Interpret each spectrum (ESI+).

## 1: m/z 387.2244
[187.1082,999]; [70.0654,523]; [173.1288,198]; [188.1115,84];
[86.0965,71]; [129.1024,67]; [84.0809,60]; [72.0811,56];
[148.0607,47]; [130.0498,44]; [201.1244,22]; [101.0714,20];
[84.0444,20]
Ion C17H31N4O6+, likely [M+H]+ of C17H30N4O6; structure open. Confidence 0.98. RT 75 s.
Candidates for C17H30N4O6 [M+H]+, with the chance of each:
CC(NC(=O)C1CCCN1C(=O)C(NC(=O)C(N)C(C)O)C(C)C)C(=O)O (in silico): 0.21
other: 0.79

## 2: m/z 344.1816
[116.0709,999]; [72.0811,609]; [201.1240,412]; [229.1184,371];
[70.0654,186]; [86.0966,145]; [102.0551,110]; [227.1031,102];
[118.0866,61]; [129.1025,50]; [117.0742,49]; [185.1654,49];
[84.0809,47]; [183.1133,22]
Ion C15H26N3O6+, likely [M+H]+ of C15H25N3O6; structure open. Confidence 0.99. RT 78 s.
Candidates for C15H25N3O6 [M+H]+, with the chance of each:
Val-Glu-Pro, CC(C)C(N)C(=O)NC(CCC(=O)O)C(=O)N1CCCC1C(=O)O: 0.38
Glu-Val-Pro, CC(C)C(NC(=O)C(N)CCC(=O)O)C(=O)N1CCCC1C(=O)O: 0.11
other: 0.51

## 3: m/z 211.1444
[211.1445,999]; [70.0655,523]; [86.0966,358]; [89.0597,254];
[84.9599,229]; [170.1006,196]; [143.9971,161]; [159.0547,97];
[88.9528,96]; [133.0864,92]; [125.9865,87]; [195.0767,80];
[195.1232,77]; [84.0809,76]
Composition C11H19N2O2+; not identified further. Class: Carboxylic acids and derivatives. Confidence 0.98. RT 80 s.

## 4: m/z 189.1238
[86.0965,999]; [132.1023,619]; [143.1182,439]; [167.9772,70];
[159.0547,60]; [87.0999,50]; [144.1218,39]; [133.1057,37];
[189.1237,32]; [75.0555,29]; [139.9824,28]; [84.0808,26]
Ion C8H17N2O3+, likely [M+H]+ of C8H16N2O3; structure open. Confidence 0.96. RT 81 s.
Candidates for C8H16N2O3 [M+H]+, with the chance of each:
Gly-Ile, CCC(C)C(NC(=O)CN)C(=O)O: 0.15
Gly-Leu, CC(C)CC(NC(=O)CN)C(=O)O: 0.12
other: 0.73

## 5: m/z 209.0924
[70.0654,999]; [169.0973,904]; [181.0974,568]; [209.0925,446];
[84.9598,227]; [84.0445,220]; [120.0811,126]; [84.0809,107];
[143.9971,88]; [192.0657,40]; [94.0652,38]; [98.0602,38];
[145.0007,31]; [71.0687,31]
Tentative composition C10H13N2O3+. Confidence 0.83. RT 83 s.

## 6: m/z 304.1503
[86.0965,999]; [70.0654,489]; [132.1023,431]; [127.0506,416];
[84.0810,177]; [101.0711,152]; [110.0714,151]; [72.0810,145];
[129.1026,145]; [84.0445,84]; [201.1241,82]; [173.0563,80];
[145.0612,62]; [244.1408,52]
Ion C12H22N3O6+, likely [M+H]+ of C12H21N3O6; structure open. Confidence 0.98. RT 86 s.
Candidates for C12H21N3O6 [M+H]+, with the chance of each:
Gly-Asp-Ile, CCC(C)C(NC(=O)C(CC(=O)O)NC(=O)CN)C(=O)O: 0.11
other: 0.89

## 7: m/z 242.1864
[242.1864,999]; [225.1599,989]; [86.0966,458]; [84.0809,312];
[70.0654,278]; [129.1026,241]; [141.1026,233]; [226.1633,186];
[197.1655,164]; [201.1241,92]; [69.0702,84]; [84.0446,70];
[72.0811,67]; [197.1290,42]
Ion C12H24N3O2+, likely [M+H]+ of C12H23N3O2; structure open. Confidence 0.72. RT 88 s.
Candidates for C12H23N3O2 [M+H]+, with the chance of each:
3-(4-aminobutyl)-6-(2-methylpropyl)piperazine-2,5-dione, CC(C)CC1NC(=O)C(CCCCN)NC1=O: 0.40
3-(4-aminobutyl)-6-[(2S)-butan-2-yl]piperazine-2,5-dione, CCC(C)C1NC(=O)C(CCCCN)NC1=O (in silico): 0.10
other: 0.50

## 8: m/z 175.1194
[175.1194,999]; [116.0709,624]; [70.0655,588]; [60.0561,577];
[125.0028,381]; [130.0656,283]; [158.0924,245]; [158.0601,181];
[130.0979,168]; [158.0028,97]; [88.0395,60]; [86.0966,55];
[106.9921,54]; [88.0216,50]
Tentative: Arginine (C6H14N4O2, [M+H]+), N=C(N)NCCCC(N)C(=O)O, or a close isomer. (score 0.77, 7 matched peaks). RT 92 s.

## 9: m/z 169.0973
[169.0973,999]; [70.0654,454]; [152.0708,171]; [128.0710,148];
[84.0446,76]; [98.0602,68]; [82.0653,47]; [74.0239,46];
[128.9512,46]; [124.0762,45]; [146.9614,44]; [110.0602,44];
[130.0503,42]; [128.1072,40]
Composition C8H13N2O2+; not identified further. Confidence 1.00. RT 93 s.

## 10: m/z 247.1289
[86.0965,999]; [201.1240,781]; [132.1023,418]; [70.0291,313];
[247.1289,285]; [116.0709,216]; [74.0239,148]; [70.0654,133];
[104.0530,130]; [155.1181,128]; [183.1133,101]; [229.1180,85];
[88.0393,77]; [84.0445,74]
Ion C10H19N2O5+, likely [M+H]+ of C10H18N2O5; structure open. Confidence 0.96. RT 94 s.
Candidates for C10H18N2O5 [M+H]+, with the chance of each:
beta-Aspartylleucine, CC(C)CC(NC(=O)CC(N)C(=O)O)C(=O)O: 0.43
Asp-Ile, CCC(C)C(NC(=O)C(N)CC(=O)O)C(=O)O: 0.03
other: 0.54

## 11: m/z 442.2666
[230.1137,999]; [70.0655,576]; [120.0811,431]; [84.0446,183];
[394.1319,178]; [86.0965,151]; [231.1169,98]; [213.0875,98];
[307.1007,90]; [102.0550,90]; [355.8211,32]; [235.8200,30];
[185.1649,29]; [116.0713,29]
Ion C20H36N5O6+, likely [M+H]+ of C20H35N5O6; structure open. Confidence 0.94. RT 96 s.
Candidates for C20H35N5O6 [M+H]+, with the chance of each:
CC(C)CC(N)C(=O)NC(C(=O)N1CCCC1C(=O)NC(CC(N)=O)C(=O)O)C(C)C (in silico): 0.07
CCC(C)C(N)C(=O)NC(C(=O)N1CCCC1C(=O)NC(CC(N)=O)C(=O)O)C(C)C (in silico): 0.04
other: 0.89

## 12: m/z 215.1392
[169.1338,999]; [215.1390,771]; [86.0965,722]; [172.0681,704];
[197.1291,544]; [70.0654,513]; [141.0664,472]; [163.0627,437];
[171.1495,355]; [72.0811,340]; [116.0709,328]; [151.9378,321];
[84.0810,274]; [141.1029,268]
Composition C10H19N2O3+; not identified further. Possibly formed in the source. Confidence 1.00. RT 98 s.

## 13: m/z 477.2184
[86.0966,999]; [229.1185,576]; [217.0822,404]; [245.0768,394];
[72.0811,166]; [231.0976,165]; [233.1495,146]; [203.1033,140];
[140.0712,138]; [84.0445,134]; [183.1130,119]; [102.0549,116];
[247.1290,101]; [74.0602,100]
Ion C19H33N4O10+, likely [M+H]+ of C19H32N4O10; structure open. Class: Polypeptides. Confidence 0.97. RT 98 s.

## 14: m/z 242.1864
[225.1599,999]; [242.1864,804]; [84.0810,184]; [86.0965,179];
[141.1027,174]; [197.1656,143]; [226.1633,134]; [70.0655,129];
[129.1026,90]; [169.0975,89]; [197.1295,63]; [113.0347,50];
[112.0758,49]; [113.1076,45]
Ion C12H24N3O2+, likely [M+H]+ of C12H23N3O2; structure open. Confidence 0.74. RT 100 s.
Candidates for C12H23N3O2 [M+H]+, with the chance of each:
3-(4-aminobutyl)-6-(2-methylpropyl)piperazine-2,5-dione, CC(C)CC1NC(=O)C(CCCCN)NC1=O: 0.40
3-(4-aminobutyl)-6-[(2S)-butan-2-yl]piperazine-2,5-dione, CCC(C)C1NC(=O)C(CCCCN)NC1=O (in silico): 0.10
other: 0.50

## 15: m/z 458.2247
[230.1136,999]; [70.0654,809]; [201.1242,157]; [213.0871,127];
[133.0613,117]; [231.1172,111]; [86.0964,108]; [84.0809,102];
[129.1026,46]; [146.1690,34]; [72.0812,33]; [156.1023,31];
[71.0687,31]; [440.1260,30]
Ion C19H32N5O8+, likely [M+H]+ of C19H31N5O8; structure open. Class: Polypeptides. Confidence 0.98. RT 103 s.
Candidates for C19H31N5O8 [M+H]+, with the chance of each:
CCC(C)C(NC(=O)C(N)CC(=O)O)C(=O)N1CCCC1C(=O)NC(CC(N)=O)C(=O)O (in silico): 0.14
other: 0.86

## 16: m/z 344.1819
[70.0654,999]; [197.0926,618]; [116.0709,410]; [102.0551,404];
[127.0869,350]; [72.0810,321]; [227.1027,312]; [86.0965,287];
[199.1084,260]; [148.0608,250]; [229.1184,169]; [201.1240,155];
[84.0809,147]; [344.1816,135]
Ion C15H26N3O6+, likely [M+H]+ of C15H25N3O6; structure open. Confidence 1.00. RT 104 s.

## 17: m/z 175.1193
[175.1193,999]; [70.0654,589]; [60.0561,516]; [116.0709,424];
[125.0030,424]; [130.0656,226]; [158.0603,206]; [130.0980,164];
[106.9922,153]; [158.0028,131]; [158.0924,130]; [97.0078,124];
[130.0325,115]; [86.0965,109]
Arginine, NC(N)=NCCCC(N)C(=O)O; C6H14N4O2, [M+H]+. No standard was run. Class: Carboxylic acids and derivatives. Confidence 0.91. RT 104 s.
Candidates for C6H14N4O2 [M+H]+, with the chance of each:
Arginine, NC(N)=NCCCC(N)C(=O)O: 0.91
other: 0.09

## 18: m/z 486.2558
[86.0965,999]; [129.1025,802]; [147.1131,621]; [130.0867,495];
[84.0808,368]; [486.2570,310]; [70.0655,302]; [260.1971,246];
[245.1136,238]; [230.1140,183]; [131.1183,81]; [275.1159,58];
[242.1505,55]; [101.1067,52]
Composition C21H36N5O8+; not identified further. Class: Polypeptides. Confidence 0.92. RT 104 s.
Candidates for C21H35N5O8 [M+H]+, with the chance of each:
CC(C)CC(NC(=O)C(CC(=O)O)NC(=O)C1CCC(=O)N1)C(=O)NC(CCCCN)C(=O)O (in silico): 0.12
CCC(C)C(NC(=O)C(CC(=O)O)NC(=O)C1CCC(=O)N1)C(=O)NC(CCCCN)C(=O)O (in silico): 0.03
other: 0.85

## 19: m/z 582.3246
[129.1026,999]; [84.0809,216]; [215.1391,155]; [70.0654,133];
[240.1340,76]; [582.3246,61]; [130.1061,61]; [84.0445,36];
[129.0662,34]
Composition C26H44N7O8+; not identified further. Class: Polypeptides. Confidence 0.93. RT 106 s.

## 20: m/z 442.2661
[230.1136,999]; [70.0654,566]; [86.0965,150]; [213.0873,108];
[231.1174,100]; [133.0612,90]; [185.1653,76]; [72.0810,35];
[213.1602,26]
Ion C20H36N5O6+, likely [M+H]+ of C20H35N5O6; structure open. Confidence 1.00. RT 107 s.
Candidates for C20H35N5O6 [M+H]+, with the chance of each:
CC(C)CC(N)C(=O)NC(C(=O)N1CCCC1C(=O)NC(CC(N)=O)C(=O)O)C(C)C (in silico): 0.07
CCC(C)C(N)C(=O)NC(C(=O)N1CCCC1C(=O)NC(CC(N)=O)C(=O)O)C(C)C (in silico): 0.04
other: 0.89

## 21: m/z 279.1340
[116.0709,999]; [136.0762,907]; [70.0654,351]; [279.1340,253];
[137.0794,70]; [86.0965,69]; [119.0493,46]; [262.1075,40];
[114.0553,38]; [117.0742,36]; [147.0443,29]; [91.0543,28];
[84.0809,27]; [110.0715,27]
tyrosyl-proline, C14H18N2O4, [M+H]+, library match (level 2). SMILES NC(Cc1ccc(O)cc1)C(=O)N1CCCC1C(=O)O. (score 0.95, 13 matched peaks). RT 107 s.

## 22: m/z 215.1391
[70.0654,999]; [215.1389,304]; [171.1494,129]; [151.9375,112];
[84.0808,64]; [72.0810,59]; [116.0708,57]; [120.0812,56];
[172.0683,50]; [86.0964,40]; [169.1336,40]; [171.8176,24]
Composition C10H19N2O3+; not identified further. Class: Carboxylic acids and derivatives. Possibly formed in the source. Confidence 1.00. Co-elutes with scan 19, which gives this ion as a fragment: possibly formed in the source. RT 108 s.

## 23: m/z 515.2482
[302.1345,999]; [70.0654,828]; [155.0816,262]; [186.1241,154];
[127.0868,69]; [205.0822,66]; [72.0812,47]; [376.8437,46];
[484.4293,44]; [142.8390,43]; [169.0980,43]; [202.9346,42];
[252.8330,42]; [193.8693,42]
Ion C21H35N6O9+, likely [M+H]+ of C21H34N6O9; structure open. Class: Carboxylic acids and derivatives. Confidence 0.97. RT 108 s.
Candidates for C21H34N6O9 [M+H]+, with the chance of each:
CC(C)C(NC(=O)C(N)CC(N)=O)C(=O)N1CCCC1C(=O)NCC(=O)NC(CCC(=O)O)C(=O)O (in silico): 0.21
other: 0.79

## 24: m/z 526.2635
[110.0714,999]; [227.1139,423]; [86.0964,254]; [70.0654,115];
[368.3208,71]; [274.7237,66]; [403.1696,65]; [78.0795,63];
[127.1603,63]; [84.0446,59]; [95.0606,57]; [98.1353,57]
Ion C22H36N7O8+, likely [M+H]+ of C22H35N7O8; structure open. Class: Polypeptides. Confidence 0.94. RT 108 s.
Candidates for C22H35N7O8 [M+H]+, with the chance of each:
CCC(C)C(NC(=O)CNC(=O)C(N)CCC(=O)O)C(=O)NC(Cc1cnc[nH]1)C(=O)NC(C)C(=O)O (in silico): 0.14
CC(C)CC(NC(=O)CNC(=O)C(N)CCC(=O)O)C(=O)NC(Cc1cnc[nH]1)C(=O)NC(C)C(=O)O: 0.08
other: 0.78

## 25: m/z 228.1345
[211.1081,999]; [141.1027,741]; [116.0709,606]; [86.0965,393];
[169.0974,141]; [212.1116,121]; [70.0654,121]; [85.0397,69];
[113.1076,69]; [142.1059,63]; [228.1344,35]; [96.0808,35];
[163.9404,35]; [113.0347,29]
Ion C10H18N3O3+, likely [M+H]+ of C10H17N3O3; structure open. Class: Carboxylic acids and derivatives. Confidence 0.86. RT 112 s.
Candidates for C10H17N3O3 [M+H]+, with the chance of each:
Cordycedipeptide A, CCC(C)C1NC(=O)C(CC(N)=O)NC1=O: 0.39
CC(C)CC1NC(=O)C(CC(N)=O)NC1=O: 0.20
other: 0.41

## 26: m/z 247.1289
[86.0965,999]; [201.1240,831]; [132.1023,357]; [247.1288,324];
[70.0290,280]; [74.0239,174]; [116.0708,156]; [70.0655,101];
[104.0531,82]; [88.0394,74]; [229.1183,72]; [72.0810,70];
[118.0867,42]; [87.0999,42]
Ion C10H19N2O5+, likely [M+H]+ of C10H18N2O5; structure open. Confidence 0.97. RT 113 s.
Candidates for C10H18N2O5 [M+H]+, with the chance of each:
beta-Aspartylleucine, CC(C)CC(NC(=O)CC(N)C(=O)O)C(=O)O: 0.43
Asp-Ile, CCC(C)C(NC(=O)C(N)CC(=O)O)C(=O)O: 0.03
other: 0.54

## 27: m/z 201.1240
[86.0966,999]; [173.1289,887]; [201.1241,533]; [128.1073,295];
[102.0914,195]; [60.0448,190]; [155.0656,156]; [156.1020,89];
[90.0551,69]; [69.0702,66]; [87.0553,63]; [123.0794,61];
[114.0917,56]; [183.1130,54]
Composition C9H17N2O3+; not identified further. Confidence 0.99. RT 118 s.
Candidates, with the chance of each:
CC(C)CC1N=C(O)C(CO)N=C1O as [M+H]+: 0.07
Cyclo-(Ile-Ser), CCC(C)C1NC(=O)C(CO)NC1=O as [M+H]+: 0.07
Ser-Ile, CCC(C)C(NC(=O)C(N)CO)C(=O)O as [M+H-H2O]+: 0.04
other: 0.82

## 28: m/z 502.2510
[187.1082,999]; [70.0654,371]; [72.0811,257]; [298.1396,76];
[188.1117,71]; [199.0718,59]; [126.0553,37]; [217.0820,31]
Ion C21H36N5O9+, likely [M+H]+ of C21H35N5O9; structure open. Class: Polypeptides. Confidence 0.99. RT 126 s.

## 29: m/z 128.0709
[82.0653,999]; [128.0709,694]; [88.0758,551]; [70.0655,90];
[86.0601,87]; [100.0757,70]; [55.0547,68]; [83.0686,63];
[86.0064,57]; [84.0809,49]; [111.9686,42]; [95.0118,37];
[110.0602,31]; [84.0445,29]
Ion C6H10NO2+, likely [M+H]+ of C6H9NO2; structure open. Class: Carboxylic acids and derivatives. Confidence 0.82. RT 126 s.
Candidates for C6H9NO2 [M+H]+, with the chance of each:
2,3,4,5-tetrahydropyridine-2-carboxylic acid, O=C(O)C1CCCC=N1: 0.10
4-methyl-2,3-dihydro-1H-pyrrole-2-carboxylic acid, CC1=CNC(C(=O)O)C1: 0.06
other: 0.84

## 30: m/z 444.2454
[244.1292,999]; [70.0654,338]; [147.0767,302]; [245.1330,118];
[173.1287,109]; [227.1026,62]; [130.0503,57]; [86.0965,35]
Ion C19H34N5O7+, likely [M+H]+ of C19H33N5O7; structure open. Confidence 0.98. RT 131 s.
Candidates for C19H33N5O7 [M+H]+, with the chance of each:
CCC(C)C(NC(=O)C(N)CO)C(=O)N1CCCC1C(=O)NC(CCC(N)=O)C(=O)O (in silico): 0.13
CC(C)CC(NC(=O)C(N)CO)C(=O)N1CCCC1C(=O)NC(CCC(N)=O)C(=O)O (in silico): 0.06
other: 0.81

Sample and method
Source: Staphylococcus aureus
MS platform: Q Exactive
Preparation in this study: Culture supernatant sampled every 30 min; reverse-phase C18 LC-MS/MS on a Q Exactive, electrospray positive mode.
Study design: Exometabolomics of Staphylococcus aureus USA300 grown in two media, RPMI with 10% LB and cation-adjusted Mueller-Hinton broth.
Time: 60 min
Method: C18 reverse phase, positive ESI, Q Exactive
Strain: USA300
Material: culture supernatant
Medium: RPMI + 10% LB
Data set: U01 Staphylococcus Aureus USA300 Orbitrap Tandem MS
Keywords: RPMI, CA-MHB, Exometabolomics
Accession: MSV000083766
